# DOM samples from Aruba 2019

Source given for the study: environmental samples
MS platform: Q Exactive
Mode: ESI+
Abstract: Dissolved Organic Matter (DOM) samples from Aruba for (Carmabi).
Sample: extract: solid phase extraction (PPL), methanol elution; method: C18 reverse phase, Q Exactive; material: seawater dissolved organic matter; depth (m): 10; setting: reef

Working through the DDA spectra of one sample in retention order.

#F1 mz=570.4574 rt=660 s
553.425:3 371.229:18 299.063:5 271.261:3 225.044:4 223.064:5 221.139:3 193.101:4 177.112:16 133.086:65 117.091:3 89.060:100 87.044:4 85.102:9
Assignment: Fragments: 371.229 C16H35O9+, 133.086 C6H13O3+, 89.060 C4H9O2+. Likely formula C29H60O9 ([M+NH4]+, ion C29H64NO9+). Likely class: Organooxygen compounds. (p = 0.94).
Chance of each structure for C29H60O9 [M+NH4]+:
CCCCCCCCCCCC(C)OCCOCCOCCOCCOCCOCCOCCOCCO (26%)
CCCCCCCCCCCCCOCCOCCOCCOCCOCCOCCOCCOCCO (14%)
CCCCCCCCCCC(CC)OCCOCCOCCOCCOCCOCCOCCOCCO (in silico) (4%)
CCCCCCC(CCCCCC)OCCOCCOCCOCCOCCOCCOCCOCCO (in silico) (3%)
other (53%)

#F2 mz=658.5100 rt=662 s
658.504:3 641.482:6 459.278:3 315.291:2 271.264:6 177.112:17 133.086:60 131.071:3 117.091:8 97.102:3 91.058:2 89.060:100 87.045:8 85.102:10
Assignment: Peaks explained: 177.112 C8H17O4+, 133.086 C6H13O3+, 117.091 C6H13O2+, 89.060 C4H9O2+, 87.045 C4H7O2+, 85.102 C6H13+. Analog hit: Polidocanol | CCCCCCCCCCCCOCCOCCOCCOCCOCCOCCOCCOCCOCCO | [M+NH4]+ | delta +58.0419 | +C3H6O. Formula C33H68O11, [M+NH4]+. The formula is firmer than the structure.

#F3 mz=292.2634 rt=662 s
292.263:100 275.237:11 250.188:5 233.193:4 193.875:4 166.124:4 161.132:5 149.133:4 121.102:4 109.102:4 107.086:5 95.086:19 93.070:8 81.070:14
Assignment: Fragments: 275.237 C19H31O+, 95.086 C7H11+, 81.070 C6H9+. The ion is C19H34NO+. (p = 0.98).
Chance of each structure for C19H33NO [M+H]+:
CC12CCC3C(CCC4CC(N)CCC43C)C1CCC2O (20%)
CC12CCC3C(CCC4CC(O)CCC43C)C1CCC2N (8%)
CC12CC(O)C3C(CCC4CCCCC43C)C1CCC2N (6%)
2-(2-methylpropyl)pentadeca-2,4,14-trienamide, C=CCCCCCCCCC=CC=C(CC(C)C)C(N)=O (4%)
other (62%)

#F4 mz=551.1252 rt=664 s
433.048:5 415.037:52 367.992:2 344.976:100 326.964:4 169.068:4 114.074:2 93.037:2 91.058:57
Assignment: No confident match or formula.

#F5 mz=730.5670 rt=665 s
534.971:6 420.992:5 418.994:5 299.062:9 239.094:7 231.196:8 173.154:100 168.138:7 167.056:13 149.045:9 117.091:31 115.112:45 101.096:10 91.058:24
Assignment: Main product ions: 173.154 C10H21O2+, 117.091 C6H13O2+, 115.112 C7H15O+. Likely formula C37H76O12 ([M+NH4]+, ion C37H80NO12+). Likely class: Organooxygen compounds. (p = 0.92).
Chance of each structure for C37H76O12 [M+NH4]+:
CCCCOCC(C)OCC(C)OCC(C)OCC(C)OCC(C)OCC(C)OCC(C)OCC(C)OCC(C)OCC(C)OCC(C)O (16%)
CCCCOC(C)COC(C)COC(C)COC(C)COC(C)COC(C)COC(C)COC(C)COC(C)COC(C)COC(C)CO (9%)
other (75%)
